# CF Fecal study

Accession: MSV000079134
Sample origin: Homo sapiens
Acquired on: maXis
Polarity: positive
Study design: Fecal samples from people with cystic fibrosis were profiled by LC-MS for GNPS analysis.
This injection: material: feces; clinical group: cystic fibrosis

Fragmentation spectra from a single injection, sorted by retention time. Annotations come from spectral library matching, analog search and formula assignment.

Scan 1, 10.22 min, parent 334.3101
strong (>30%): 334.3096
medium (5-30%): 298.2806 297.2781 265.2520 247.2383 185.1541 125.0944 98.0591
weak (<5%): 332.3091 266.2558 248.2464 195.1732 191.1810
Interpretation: Not annotated.

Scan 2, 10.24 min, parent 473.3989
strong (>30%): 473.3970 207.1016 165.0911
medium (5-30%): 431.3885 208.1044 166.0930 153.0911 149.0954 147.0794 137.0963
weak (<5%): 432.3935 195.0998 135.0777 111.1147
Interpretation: Level 3: C31H52O3 | [M+H]+ | alpha-TOCHOPHERYL ACETATE or isomer | CC(=O)Oc1c(C)c(C)c2c(c1C)CCC(C)(CCCC(C)CCCC(C)CCCC(C)C)O2 The spectrum does not place double bonds or branches. Compound class: Lipids and lipid-like molecules / Prenol lipids.
Annotated peaks: m/z 137.0963 C9H13O+; m/z 147.0794 C10H11O+; m/z 149.0954 C10H13O+; m/z 153.0911 C9H13O2+; m/z 165.0911 C10H13O2+; m/z 207.1016 C12H15O3+; m/z 431.3885 C29H51O2+; m/z 473.3970 precursor

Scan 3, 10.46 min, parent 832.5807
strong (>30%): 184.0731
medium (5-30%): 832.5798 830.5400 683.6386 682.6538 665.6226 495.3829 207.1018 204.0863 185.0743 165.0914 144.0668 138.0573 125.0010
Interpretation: Lipid: PC 40:7 (C48H82NO8P, [M+H]+).
Annotated peaks: m/z 165.0914 C10H13O2+; m/z 184.0731 C5H15NO4P+; m/z 204.0863 C8H14NO5+; m/z 207.1018 C12H15O3+; m/z 495.3829 C33H51O3+; m/z 665.6226 C46H81O2+; m/z 832.5798 precursor

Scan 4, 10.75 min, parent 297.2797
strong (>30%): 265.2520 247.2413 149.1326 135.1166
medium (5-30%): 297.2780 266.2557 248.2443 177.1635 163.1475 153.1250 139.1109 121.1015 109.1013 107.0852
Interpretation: Ion formula C19H37O2+; adduct and structure open. Likely class: Fatty Acyls. Estimated probability 1.00.
Annotated peaks: m/z 107.0852 C8H11+; m/z 109.1013 C8H13+; m/z 121.1015 C9H13+; m/z 135.1166 C10H15+; m/z 139.1109 C9H15O+; m/z 149.1326 C11H17+; m/z 163.1475 C12H19+; m/z 247.2413 C18H31+; m/z 265.2520 C18H33O+; m/z 297.2780 precursor

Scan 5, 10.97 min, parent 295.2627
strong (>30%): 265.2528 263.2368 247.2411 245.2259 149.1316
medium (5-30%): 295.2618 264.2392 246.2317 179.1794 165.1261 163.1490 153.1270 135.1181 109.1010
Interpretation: Ion formula C19H35O2+; adduct and structure open. Likely class: Fatty Acyls. Estimated probability 1.00.
Annotated peaks: m/z 109.1010 C8H13+; m/z 149.1316 C11H17+; m/z 153.1270 C10H17O+; m/z 165.1261 C11H17O+; m/z 179.1794 C13H23+; m/z 245.2259 C18H29+; m/z 247.2411 C18H31+; m/z 263.2368 C18H31O+; m/z 265.2528 C18H33O+; m/z 295.2618 precursor

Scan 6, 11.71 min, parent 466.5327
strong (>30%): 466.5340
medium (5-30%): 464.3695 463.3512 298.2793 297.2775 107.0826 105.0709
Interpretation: Unknown.
